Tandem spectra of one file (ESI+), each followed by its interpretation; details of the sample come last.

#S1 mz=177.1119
* 69.070 ... 8.1 C5H9+ (loss of C3H8O4)
* 81.070 ... 15.1 C6H9+ (loss of C2H8O4)
* 89.060 ... 100.0 C4H9O2+ (loss of C4H8O2)
* 93.070 ... 14.2 C7H9+ (loss of CH8O4)
* 95.085 ... 20.9 C7H11+ (loss of CH6O4)
* 107.071 ... 6.2 C4H11O3+ (loss of C4H6O)
* 107.085 ... 24.8
* 109.101 ... 8.4
* 119.086 ... 5.4
* 121.065 ... 7.7
* 121.101 ... 37.5
* 131.086 ... 9.4
* 133.101 ... 6.9
* 135.117 ... 12.7
* 145.028 ... 5.4
* 149.133 ... 6.9
* 159.117 ... 8.9
* 177.112 ... 14.1 C8H17O4+ (precursor)
Call: The ion is C8H17O4+. (p = 0.99). RT 7.5 min.

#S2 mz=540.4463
* 57.070 ... 40.5 C4H9+
* 59.050 ... 11.0 C3H7O+
* 71.086 ... 35.9 C5H11+
* 83.086 ... 3.7
* 85.101 ... 29.3 C6H13+
* 87.044 ... 14.7 C4H7O2+
* 89.060 ... 100.0
* 99.117 ... 6.0 C7H15+
* 103.039 ... 36.2 C4H7O3+
* 103.075 ... 5.1 C5H11O2+
* 117.091 ... 5.3 C6H13O2+
* 131.070 ... 4.6 C6H11O3+
* 133.086 ... 64.6
* 177.112 ... 16.1
* 283.263 ... 4.5 C18H35O2+
* 327.200 ... 9.2 C14H31O8+
* 341.181 ... 6.2
* 523.422 ... 4.4 C28H59O8+ (loss of NH3)
Call: C28H62NO8+; most likely C28H58O8 as [M+NH4]+. No structure assigned. Class: Organooxygen compounds. (p = 0.98). RT 7.5 min.
Structure candidates for C28H58O8 [M+NH4]+, most likely first: CCCCCCCCCCCCCCOCCOCCOCCOCCOCCOCCOCCO, p=0.48; none of these, p=0.52

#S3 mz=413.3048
* 81.070 ... 12.4 C6H9+
* 93.070 ... 7.0 C7H9+
* 95.086 ... 15.4 C7H11+
* 97.065 ... 8.0 C6H9O+
* 97.101 ... 6.7 C7H13+
* 107.085 ... 12.5 C8H11+
* 109.101 ... 10.4 C8H13+
* 119.086 ... 6.0 C9H11+
* 121.101 ... 12.9 C9H13+
* 135.117 ... 19.5 C10H15+
* 149.132 ... 8.2 C11H17+
* 161.096 ... 13.5 C11H13O+
* 173.096 ... 8.5 C12H13O+
* 175.112 ... 11.2 C12H15O+
* 277.216 ... 36.0 C18H29O2+ (loss of C9H12O)
* 367.299 ... 13.7 C26H39O+ (loss of CH2O2)
* 395.293 ... 13.0 C27H39O2+ (loss of H2O)
* 413.305 ... 100.0 C27H41O3+ (precursor)
Call: C27H41O3+; most likely C27H40O3 as [M+H]+. No structure assigned. Class: Steroids and steroid derivatives. (p = 0.95). RT 7.5 min.
Structure candidates for C27H40O3 [M+H]+, most likely first: CC(CCCC(C)C1CCC2C3C=CC4=CC(=O)CCC4(C)C3CCC12C)C(=O)O (in silico), p=0.15; COC(=O)CCCCC(C)C1CCC2C3C=CC4=CC(=O)CCC4(C)C3CCC12C, p=0.04; none of these, p=0.81

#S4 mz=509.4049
* 57.070 ... 18.0 C4H9+
* 71.086 ... 18.3 C5H11+
* 73.065 ... 2.2
* 85.101 ... 12.0 C6H13+
* 87.044 ... 4.0 C4H7O2+
* 89.060 ... 100.0
* 107.070 ... 2.3
* 133.086 ... 50.5
* 177.112 ... 7.9
* 283.174 ... 2.0
* 327.201 ... 3.8
Call: C27H57O8+; most likely C27H56O8 as [M+H]+. No structure assigned. (p = 0.99). RT 7.5 min.
Structure candidates for C27H56O8 [M+H]+, most likely first: CCCCCCCCCCCCCOCCOCCOCCOCCOCCOCCOCCO, p=0.30; CC(C)CCCCCCCCCCOCCOCCOCCOCCOCCOCCOCCO, p=0.10; none of these, p=0.60

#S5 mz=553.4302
* 57.070 ... 18.5 C4H9+
* 71.086 ... 22.1 C5H11+
* 73.065 ... 4.3 C4H9O+
* 85.101 ... 12.5 C6H13+
* 87.044 ... 4.6 C4H7O2+
* 89.060 ... 100.0 C4H9O2+
* 107.070 ... 3.4
* 117.091 ... 2.8
* 133.086 ... 44.9 C6H13O3+
* 177.112 ... 10.0 C8H17O4+
Call: The ion is C29H61O9+. (p = 0.99). RT 7.5 min.

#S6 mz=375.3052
* 55.055 ... 4.9 C4H7+
* 57.070 ... 7.4 C4H9+
* 69.070 ... 39.6 C5H9+
* 81.070 ... 4.0 C6H9+
* 83.086 ... 11.7 C6H11+
* 95.086 ... 4.8 C7H11+
* 109.101 ... 4.1 C8H13+
* 157.101 ... 11.9 C12H13+
* 195.117 ... 5.1 C15H15+ (loss of C13H24)
* 209.133 ... 9.9 C16H17+ (loss of C12H22)
* 211.148 ... 4.5 C16H19+ (loss of C12H20)
* 223.148 ... 9.8 C17H19+ (loss of C11H20)
* 234.140 ... 4.0 C18H18+•
* 235.148 ... 8.9 C18H19+ (loss of C10H20)
* 249.164 ... 28.4 C19H21+ (loss of C9H18)
* 250.172 ... 21.3 C19H22+•
* 251.180 ... 17.2 C19H23+ (loss of C9H16)
* 375.304 ... 100.0 C28H39+ (precursor)
Call: The ion is C28H39+. (p = 1.00). RT 7.5 min.

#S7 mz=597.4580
* 57.070 ... 23.6 C4H9+
* 71.086 ... 22.5 C5H11+
* 73.065 ... 6.6 C4H9O+
* 81.070 ... 2.5
* 85.101 ... 17.6 C6H13+
* 87.044 ... 3.9
* 89.060 ... 100.0 C4H9O2+
* 95.086 ... 2.4
* 107.070 ... 3.5
* 109.101 ... 3.1
* 117.091 ... 2.7
* 133.086 ... 47.2 C6H13O3+
* 177.112 ... 7.3 C8H17O4+
* 183.211 ... 3.0
* 255.232 ... 7.9 C16H31O2+
* 368.337 ... 4.2
* 465.331 ... 2.6
* 539.361 ... 3.0
Call: C31H65O10+; most likely C31H64O10 as [M+H]+. No structure assigned. Class: Organooxygen compounds. (p = 0.96). RT 7.5 min.
Structure candidates for C31H64O10 [M+H]+, most likely first: CCCCCCCCCCCCCOCCOCCOCCOCCOCCOCCOCCOCCOCCO, p=0.29; CC(C)CCCCCCCCCCOCCOCCOCCOCCOCCOCCOCCOCCOCCO, p=0.06; CCCCCCCCCCC(C)COCCOCCOCCOCCOCCOCCOCCOCCOCCO, p=0.03; none of these, p=0.62

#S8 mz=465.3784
* 57.070 ... 18.0 C4H9+
* 71.086 ... 18.2 C5H11+
* 73.065 ... 2.4
* 85.101 ... 11.6 C6H13+
* 87.044 ... 2.3
* 89.060 ... 100.0
* 107.070 ... 3.0
* 133.086 ... 46.6
* 177.112 ... 9.4
* 195.123 ... 2.5
* 283.175 ... 8.1 C12H27O7+ (loss of C13H26)
Call: C25H53O7+; most likely C25H52O7 as [M+H]+. No structure assigned. Class: Organooxygen compounds. (p = 0.97). RT 7.5 min.
Structure candidates for C25H52O7 [M+H]+, most likely first: CCCCCCCCCCCCCOCCOCCOCCOCCOCCOCCO, p=0.30; CC(C)CCCCCCCCCCOCCOCCOCCOCCOCCOCCO, p=0.12; none of these, p=0.58

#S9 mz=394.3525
* 57.070 ... 21.7 C4H9+
* 71.086 ... 21.8 C5H11+
* 85.101 ... 14.1 C6H13+
* 89.060 ... 100.0
* 107.070 ... 10.4 C4H11O3+
* 133.086 ... 52.9
* 151.096 ... 9.8 C6H15O4+
* 177.112 ... 10.6
* 195.123 ... 90.6 C8H19O5+ (loss of C13H29N)
* 377.326 ... 7.0 C21H45O5+ (loss of NH3)
Call: C21H48NO5+; most likely C21H44O5 as [M+NH4]+. No structure assigned. (p = 0.99). RT 7.5 min.
Structure candidates for C21H44O5 [M+NH4]+, most likely first: 2-[2-[2-(2-tridecoxyethoxy)ethoxy]ethoxy]ethanol, CCCCCCCCCCCCCOCCOCCOCCOCCO, p=0.30; 2-[2-[2-[2-(11-methyldodecoxy)ethoxy]ethoxy]ethoxy]ethanol, CC(C)CCCCCCCCCCOCCOCCOCCOCCO, p=0.05; none of these, p=0.65

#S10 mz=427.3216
* 57.070 ... 21.9 C4H9+
* 69.070 ... 100.0 C5H9+
* 81.070 ... 10.3 C6H9+
* 83.086 ... 31.1 C6H11+
* 95.086 ... 10.6 C7H11+
* 107.086 ... 8.1 C8H11+
* 109.101 ... 6.2 C8H13+
* 121.101 ... 6.7 C9H13+
* 125.133 ... 10.3 C9H17+
* 133.102 ... 6.9 C10H13+
* 135.117 ... 6.9 C10H15+
* 145.101 ... 7.4 C11H13+
* 147.117 ... 8.4 C11H15+
* 267.176 ... 7.9
* 283.171 ... 6.8
* 285.187 ... 7.2
* 391.298 ... 9.6
* 409.308 ... 13.6
Call: The ion is C28H43O3+. Class: Steroids and steroid derivatives. (p = 1.00). RT 7.6 min.

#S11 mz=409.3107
* 57.070 ... 16.3 C4H9+
* 69.070 ... 68.2 C5H9+
* 81.070 ... 9.1 C6H9+
* 83.086 ... 20.3 C6H11+
* 95.085 ... 9.8 C7H11+
* 107.086 ... 7.1 C8H11+
* 109.101 ... 8.3 C8H13+
* 121.101 ... 8.0 C9H13+
* 135.117 ... 7.9 C10H15+
* 173.096 ... 47.5 C12H13O+
* 191.106 ... 35.3 C12H15O2+
* 199.111 ... 6.2 C14H15O+
* 213.128 ... 6.7 C15H17O+ (loss of C13H24O)
* 267.174 ... 100.0 C19H23O+ (loss of C9H18O)
* 285.185 ... 12.3 C19H25O2+ (loss of C9H16)
* 363.267 ... 9.8 C26H35O+ (loss of C2H6O)
* 391.298 ... 18.8
* 409.310 ... 29.3 C28H41O2+ (precursor)
Call: Best ion formula, uncertain: C28H41O2+. (p = 0.59). RT 7.6 min.

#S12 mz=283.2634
* 57.070 ... 56.5 C4H9+
* 69.070 ... 75.2 C5H9+
* 71.086 ... 40.1 C5H11+
* 81.070 ... 68.8 C6H9+
* 83.086 ... 91.6 C6H11+
* 89.060 ... 34.1
* 93.070 ... 41.9 C7H9+ (loss of C11H26O2)
* 95.085 ... 74.8 C7H11+ (loss of C11H24O2)
* 97.101 ... 78.1 C7H13+ (loss of C11H22O2)
* 107.085 ... 39.7 C8H11+ (loss of C10H24O2)
* 109.101 ... 45.5 C8H13+ (loss of C10H22O2)
* 121.101 ... 69.7 C9H13+ (loss of C9H22O2)
* 123.117 ... 41.1 C9H15+ (loss of C9H20O2)
* 135.117 ... 88.5 C10H15+ (loss of C8H20O2)
* 149.132 ... 55.9 C11H17+ (loss of C7H18O2)
* 163.148 ... 32.6
* 219.211 ... 100.0 C16H27+ (loss of C2H8O2)
* 237.221 ... 57.4
Call: C18H34O2, [M+H]+: FA 18:1 or an isomer (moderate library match). RT 7.6 min.

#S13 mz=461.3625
* 57.070 ... 10.1 C4H9+
* 69.034 ... 13.8 C4H5O+
* 69.070 ... 10.3 C5H9+
* 71.086 ... 6.7 C5H11+
* 81.070 ... 15.1 C6H9+
* 83.086 ... 6.4 C6H11+
* 93.070 ... 9.8 C7H9+
* 95.086 ... 11.6 C7H11+
* 107.086 ... 12.5 C8H11+
* 109.065 ... 9.2 C7H9O+
* 109.101 ... 10.6 C8H13+
* 111.117 ... 6.5 C8H15+
* 123.117 ... 7.3 C9H15+
* 133.101 ... 6.5 C10H13+
* 153.091 ... 100.0 C9H13O2+
* 159.117 ... 6.4 C12H15+
* 415.355 ... 21.1
* 443.356 ... 10.9
Call: The ion is C29H49O4+. (p = 0.99). RT 7.7 min.

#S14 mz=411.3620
* 57.070 ... 21.8 C4H9+
* 69.070 ... 100.0 C5H9+
* 71.086 ... 17.8 C5H11+
* 81.070 ... 42.0 C6H9+
* 83.086 ... 51.5 C6H11+
* 95.086 ... 47.6 C7H11+
* 107.086 ... 32.8 C8H11+
* 109.101 ... 26.5 C8H13+
* 121.101 ... 31.2 C9H13+
* 123.117 ... 18.6 C9H15+
* 133.101 ... 26.6 C10H13+
* 135.117 ... 24.6 C10H15+
* 145.101 ... 40.8 C11H13+
* 147.117 ... 22.3 C11H15+
* 159.117 ... 29.4 C12H15+
* 163.111 ... 23.0 C11H15O+
* 393.312 ... 50.8
* 411.363 ... 69.1 C29H47O+ (precursor)
Call: The ion is C29H47O+. Class: Steroids and steroid derivatives. (p = 1.00). RT 7.7 min.

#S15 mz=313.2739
* 55.055 ... 5.1 C4H7+
* 57.034 ... 18.8 C3H5O+
* 57.070 ... 62.0 C4H9+
* 67.055 ... 10.4 C5H7+
* 69.070 ... 11.4 C5H9+
* 71.086 ... 47.7 C5H11+
* 81.070 ... 17.3 C6H9+
* 83.086 ... 18.6 C6H11+
* 85.101 ... 29.4 C6H13+
* 89.060 ... 4.4
* 95.086 ... 31.1 C7H11+
* 97.101 ... 10.4 C7H13+
* 109.101 ... 15.8 C8H13+
* 123.116 ... 6.9 C9H15+ (loss of C10H22O3)
* 137.132 ... 4.4 C10H17+ (loss of C9H20O3)
* 239.237 ... 5.8 C16H31O+ (loss of C3H6O2)
* 257.248 ... 8.5 C16H33O2+ (loss of C3H4O)
* 313.274 ... 100.0 C19H37O3+ (precursor)
Call: The ion is C19H37O3+. Class: Glycerolipids. (p = 1.00). RT 7.7 min.

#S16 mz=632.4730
* 57.070 ... 26.3 C4H9+
* 71.086 ... 27.4 C5H11+
* 85.101 ... 18.1 C6H13+
* 87.044 ... 16.4 C4H7O2+
* 89.060 ... 100.0
* 93.070 ... 5.6 C7H9+
* 109.009 ... 4.5
* 121.065 ... 26.0 C8H9O+
* 133.086 ... 60.7
* 147.080 ... 8.0 C10H11O+
* 165.091 ... 13.0 C10H13O2+
* 167.042 ... 5.3
* 177.112 ... 18.9
* 177.125 ... 5.1
* 289.252 ... 16.2 C20H33O+
* 331.844 ... 6.2
* 333.278 ... 23.7 C22H37O2+
* 625.031 ... 5.7
Call: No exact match. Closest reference: Nonoxynol-9, CCCCCCCCCc1ccc(OCCOCCOCCOCCOCCOCCOCCOCCOCCO)cc1 ([M+NH4]+ 634.4525), shifted by -1.9793 (+CH2 -O). Ion C34H66NO9+, neutral C34H62O9. Treat the relationship as a lead only. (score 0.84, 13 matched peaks). RT 7.7 min.

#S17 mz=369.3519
* 69.070 ... 22.4 C5H9+
* 81.070 ... 32.7 C6H9+
* 83.086 ... 29.3 C6H11+
* 95.086 ... 40.0 C7H11+
* 97.101 ... 21.1 C7H13+
* 107.086 ... 19.3 C8H11+
* 109.101 ... 30.1 C8H13+
* 121.101 ... 29.1 C9H13+
* 123.117 ... 16.2 C9H15+
* 135.117 ... 17.0 C10H15+
* 147.117 ... 20.9 C11H15+
* 149.132 ... 20.1 C11H17+
* 175.148 ... 19.8 C13H19+ (loss of C14H26)
* 189.164 ... 26.7 C14H21+ (loss of C13H24)
* 201.163 ... 16.4 C15H21+ (loss of C12H24)
* 203.180 ... 26.4 C15H23+ (loss of C12H22)
* 215.180 ... 26.3 C16H23+ (loss of C11H22)
* 369.352 ... 100.0 C27H45+ (precursor)
Call: The ion is C27H45+. Class: Steroids and steroid derivatives. (p = 1.00). RT 7.8 min.

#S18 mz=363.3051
* 57.070 ... 2.9 C4H9+
* 69.070 ... 4.7 C5H9+
* 81.070 ... 2.8 C6H9+
* 83.086 ... 2.9 C6H11+
* 95.086 ... 2.9 C7H11+
* 97.101 ... 2.8 C7H13+
* 157.101 ... 19.8 C12H13+
* 183.117 ... 4.2 C14H15+ (loss of C13H24)
* 195.117 ... 13.1 C15H15+ (loss of C12H24)
* 197.132 ... 4.8 C15H17+ (loss of C12H22)
* 209.132 ... 12.0 C16H17+ (loss of C11H22)
* 211.148 ... 8.0 C16H19+ (loss of C11H20)
* 223.148 ... 13.6 C17H19+ (loss of C10H20)
* 235.148 ... 2.7 C18H19+ (loss of C9H20)
* 237.164 ... 3.7 C18H21+ (loss of C9H18)
* 250.171 ... 5.9 C19H22+•
* 251.179 ... 5.4 C19H23+ (loss of C8H16)
* 363.304 ... 100.0 C27H39+ (precursor)
Call: The ion is C27H39+. (p = 0.91). RT 7.8 min.

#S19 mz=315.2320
* 55.055 ... 4.1 C4H7+
* 57.070 ... 9.0 C4H9+
* 69.070 ... 40.3 C5H9+
* 71.086 ... 3.7 C5H11+
* 81.070 ... 6.6 C6H9+
* 83.086 ... 11.9 C6H11+
* 93.070 ... 10.0 C7H9+
* 95.086 ... 7.8 C7H11+
* 105.070 ... 4.3 C8H9+
* 107.086 ... 11.3 C8H11+
* 119.085 ... 3.8 C9H11+ (loss of C12H20O2)
* 121.101 ... 7.0 C9H13+ (loss of C12H18O2)
* 145.101 ... 4.9 C11H13+ (loss of C10H18O2)
* 147.117 ... 3.6 C11H15+ (loss of C10H16O2)
* 149.132 ... 13.3 C11H17+ (loss of C10H14O2)
* 185.132 ... 4.0 C14H17+ (loss of C7H14O2)
* 199.148 ... 4.0 C15H19+ (loss of C6H12O2)
* 315.232 ... 100.0 C21H31O2+ (precursor)
Call: The ion is C21H31O2+. (p = 1.00). RT 7.8 min.

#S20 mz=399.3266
* 69.070 ... 47.3 C5H9+
* 81.070 ... 54.0 C6H9+
* 83.086 ... 36.6 C6H11+
* 95.085 ... 83.4 C7H11+
* 105.070 ... 40.3 C8H9+
* 107.085 ... 43.7 C8H11+
* 109.101 ... 53.2 C8H13+
* 121.101 ... 34.4 C9H13+
* 131.085 ... 31.2 C10H11+
* 133.101 ... 34.9 C10H13+
* 145.101 ... 59.7 C11H13+
* 147.117 ... 43.2 C11H15+
* 157.101 ... 33.2 C12H13+
* 159.117 ... 38.7 C12H15+
* 191.106 ... 39.7 C12H15O2+
* 353.320 ... 29.5 C26H41+ (loss of CH2O2)
* 363.304 ... 40.9 C27H39+ (loss of 2 H2O)
* 381.315 ... 100.0 C27H41O+ (loss of H2O)
Call: The ion is C27H43O2+. Class: Steroids and steroid derivatives. (p = 1.00). RT 7.8 min.

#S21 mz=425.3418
* 57.070 ... 69.2 C4H9+
* 69.070 ... 74.9 C5H9+
* 71.086 ... 55.9 C5H11+
* 81.070 ... 92.3 C6H9+
* 83.086 ... 54.6 C6H11+
* 85.101 ... 43.5 C6H13+
* 95.086 ... 100.0 C7H11+
* 107.086 ... 42.9 C8H11+
* 109.101 ... 64.2 C8H13+
* 121.101 ... 42.3 C9H13+
* 123.117 ... 43.3 C9H15+
* 137.133 ... 57.3 C10H17+
* 145.101 ... 47.2 C11H13+
* 185.132 ... 44.1 C14H17+
* 199.148 ... 42.2 C15H19+
* 239.179 ... 51.3 C18H23+ (loss of C11H22O2)
* 379.338 ... 50.1
* 425.342 ... 83.7 C29H45O2+ (precursor)
Call: The ion is C29H45O2+. Class: Steroids and steroid derivatives. (p = 1.00). RT 7.8 min.

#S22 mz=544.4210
* 57.070 ... 37.3 C4H9+
* 71.086 ... 33.9 C5H11+
* 85.101 ... 21.8 C6H13+
* 87.044 ... 8.6 C4H7O2+
* 89.060 ... 100.0
* 93.070 ... 5.7 C7H9+
* 121.065 ... 57.1 C8H9O+
* 121.102 ... 4.0 C9H13+
* 133.086 ... 58.4
* 147.081 ... 9.4 C10H11O+
* 165.091 ... 41.0 C10H13O2+
* 177.112 ... 15.1
* 209.117 ... 13.7 C12H17O3+
* 239.146 ... 3.9
* 289.252 ... 14.2 C20H33O+
* 333.279 ... 20.1
* 359.207 ... 30.2 C18H31O7+ (loss of C12H27N)
* 527.394 ... 5.4 C30H55O7+ (loss of NH3)
Call: The ion is C30H58NO7+. Class: Benzene and substituted derivatives. (p = 1.00). RT 7.8 min.

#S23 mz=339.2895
* 55.055 ... 23.5 C4H7+
* 57.034 ... 18.3 C3H5O+
* 57.070 ... 23.8 C4H9+
* 67.055 ... 17.1 C5H7+
* 69.070 ... 45.2 C5H9+
* 71.086 ... 9.4 C5H11+
* 81.070 ... 38.7 C6H9+
* 83.086 ... 35.7 C6H11+
* 85.101 ... 8.9 C6H13+
* 93.070 ... 15.1 C7H9+
* 95.086 ... 41.4 C7H11+
* 97.101 ... 23.9 C7H13+
* 107.086 ... 14.9 C8H11+
* 109.101 ... 21.1 C8H13+
* 121.101 ... 21.7 C9H13+
* 135.117 ... 17.2 C10H15+
* 149.132 ... 9.7 C11H17+ (loss of C10H22O3)
* 339.290 ... 100.0 C21H39O3+ (precursor)
Call: C21H39O3+; most likely C21H40O4 as [M+H-H2O]+. No structure assigned. Class: Glycerolipids. (p = 0.98). RT 7.9 min.

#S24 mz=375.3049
* 55.055 ... 3.0 C4H7+
* 57.070 ... 4.8 C4H9+
* 69.070 ... 33.5 C5H9+
* 81.070 ... 3.6 C6H9+
* 83.086 ... 6.7 C6H11+
* 95.085 ... 2.8 C7H11+
* 109.101 ... 2.7 C8H13+
* 157.101 ... 4.9 C12H13+
* 195.117 ... 3.0 C15H15+ (loss of C13H24)
* 197.132 ... 3.1 C15H17+ (loss of C13H22)
* 209.132 ... 4.7 C16H17+ (loss of C12H22)
* 223.148 ... 5.5 C17H19+ (loss of C11H20)
* 225.164 ... 4.4 C17H21+ (loss of C11H18)
* 235.148 ... 6.5 C18H19+ (loss of C10H20)
* 249.164 ... 25.4 C19H21+ (loss of C9H18)
* 250.171 ... 13.8 C19H22+•
* 251.179 ... 6.4 C19H23+ (loss of C9H16)
* 375.305 ... 100.0 C28H39+ (precursor)
Call: The ion is C28H39+. (p = 1.00). RT 7.9 min.

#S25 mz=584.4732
* 57.070 ... 36.1 C4H9+
* 59.050 ... 11.8 C3H7O+
* 71.086 ... 30.6 C5H11+
* 73.065 ... 7.9 C4H9O+
* 83.086 ... 4.1 C6H11+
* 85.101 ... 23.0 C6H13+
* 87.044 ... 6.2 C4H7O2+
* 89.060 ... 100.0 C4H9O2+
* 103.075 ... 14.6 C5H11O2+
* 107.070 ... 6.1 C4H11O3+
* 117.091 ... 5.1 C6H13O2+
* 133.086 ... 55.4 C6H13O3+
* 152.091 ... 4.1 C5H14NO4+
* 177.112 ... 18.6 C8H17O4+
* 285.280 ... 7.0
* 383.809 ... 4.0
* 399.087 ... 3.9
* 435.027 ... 4.1
Call: C30H66NO9+; most likely C30H62O9 as [M+NH4]+. No structure assigned. Class: Organooxygen compounds. (p = 0.96). RT 7.9 min.
Structure candidates for C30H62O9 [M+NH4]+, most likely first: CCCCCCCCCCCCCCOCCOCCOCCOCCOCCOCCOCCOCCO, p=0.50; none of these, p=0.50

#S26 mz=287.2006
* 93.070 ... 11.6 C7H9+ (loss of C12H18O2)
* 95.085 ... 24.7 C7H11+ (loss of C12H16O2)
* 107.085 ... 12.4 C8H11+ (loss of C11H16O2)
* 133.101 ... 16.2 C10H13+ (loss of C9H14O2)
* 145.101 ... 24.4 C11H13+ (loss of C8H14O2)
* 157.101 ... 12.7 C12H13+ (loss of C7H14O2)
* 159.117 ... 15.0 C12H15+ (loss of C7H12O2)
* 185.133 ... 12.2 C14H17+ (loss of C5H10O2)
* 195.117 ... 12.3
* 199.148 ... 15.6 C15H19+ (loss of C4H8O2)
* 201.164 ... 36.0 C15H21+ (loss of C4H6O2)
* 211.148 ... 28.2 C16H19+ (loss of C3H8O2)
* 229.159 ... 35.7 C16H21O+ (loss of C3H6O)
* 241.195 ... 44.0 C18H25+ (loss of CH2O2)
* 251.179 ... 34.2 C19H23+ (loss of 2 H2O)
* 259.206 ... 13.2 C18H27O+ (loss of CO)
* 269.190 ... 97.8 C19H25O+ (loss of H2O)
* 287.201 ... 100.0 C19H27O2+ (precursor)
Call: The ion is C19H27O2+. (p = 1.00). RT 7.9 min.

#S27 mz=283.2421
* 57.070 ... 10.7 C4H9+
* 69.070 ... 16.1 C5H9+
* 71.086 ... 8.4 C5H11+
* 81.070 ... 13.0 C6H9+
* 83.086 ... 18.9 C6H11+
* 95.085 ... 14.6 C7H11+ (loss of C14H20)
* 97.101 ... 14.5 C7H13+ (loss of C14H18)
* 107.085 ... 11.6 C8H11+ (loss of C13H20)
* 109.101 ... 11.1 C8H13+ (loss of C13H18)
* 121.101 ... 13.6 C9H13+ (loss of C12H18)
* 135.117 ... 14.7 C10H15+ (loss of C11H16)
* 149.133 ... 10.5 C11H17+ (loss of C10H14)
* 157.101 ... 8.7 C12H13+ (loss of C9H18)
* 199.148 ... 14.1 C15H19+ (loss of C6H12)
* 213.164 ... 30.3 C16H21+ (loss of C5H10)
* 219.211 ... 9.4 C16H27+ (loss of C5H4)
* 227.179 ... 9.6 C17H23+ (loss of C4H8)
* 283.242 ... 100.0 C21H31+ (precursor)
Call: Best ion formula, uncertain: C21H31+. (p = 0.71). RT 7.9 min.

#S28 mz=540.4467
* 57.070 ... 26.0 C4H9+
* 59.050 ... 11.1 C3H7O+
* 69.070 ... 4.7 C5H9+
* 71.086 ... 26.8 C5H11+
* 73.065 ... 3.5
* 85.101 ... 21.0 C6H13+
* 87.044 ... 4.6 C4H7O2+
* 89.060 ... 100.0
* 97.101 ... 6.9 C7H13+
* 99.117 ... 4.0 C7H15+
* 103.075 ... 13.0 C5H11O2+
* 117.091 ... 4.3 C6H13O2+
* 133.086 ... 46.0
* 147.101 ... 4.3 C7H15O3+
* 177.111 ... 14.7
* 285.278 ... 4.1
* 327.201 ... 6.5 C14H31O8+
* 523.416 ... 4.1
Call: C28H62NO8+; most likely C28H58O8 as [M+NH4]+. No structure assigned. Class: Organooxygen compounds. (p = 0.98). RT 7.9 min.
Structure candidates for C28H58O8 [M+NH4]+, most likely first: CCCCCCCCCCCCCCOCCOCCOCCOCCOCCOCCOCCO, p=0.48; none of these, p=0.52

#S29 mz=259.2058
* 93.070 ... 7.4 C7H9+ (loss of C11H18O)
* 95.086 ... 20.5 C7H11+ (loss of C11H16O)
* 105.070 ... 8.1 C8H9+ (loss of C10H18O)
* 107.085 ... 10.7 C8H11+ (loss of C10H16O)
* 109.101 ... 6.7 C8H13+ (loss of C10H14O)
* 119.085 ... 5.6 C9H11+ (loss of C9H16O)
* 121.101 ... 8.0 C9H13+ (loss of C9H14O)
* 133.101 ... 14.2 C10H13+ (loss of C8H14O)
* 145.101 ... 36.2 C11H13+ (loss of C7H14O)
* 147.117 ... 12.5 C11H15+ (loss of C7H12O)
* 149.133 ... 5.6 C11H17+ (loss of C7H10O)
* 159.117 ... 13.1 C12H15+ (loss of C6H12O)
* 161.132 ... 6.1 C12H17+ (loss of C6H10O)
* 185.132 ... 12.8 C14H17+ (loss of C4H10O)
* 199.148 ... 12.7 C15H19+ (loss of C3H8O)
* 201.163 ... 48.5 C15H21+ (loss of C3H6O)
* 241.195 ... 100.0 C18H25+ (loss of H2O)
* 259.206 ... 84.0 C18H27O+ (precursor)
Call: The ion is C18H27O+. (p = 1.00). RT 7.9 min.

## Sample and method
Source given for the study: environmental samples
Instrument: Q Exactive
Study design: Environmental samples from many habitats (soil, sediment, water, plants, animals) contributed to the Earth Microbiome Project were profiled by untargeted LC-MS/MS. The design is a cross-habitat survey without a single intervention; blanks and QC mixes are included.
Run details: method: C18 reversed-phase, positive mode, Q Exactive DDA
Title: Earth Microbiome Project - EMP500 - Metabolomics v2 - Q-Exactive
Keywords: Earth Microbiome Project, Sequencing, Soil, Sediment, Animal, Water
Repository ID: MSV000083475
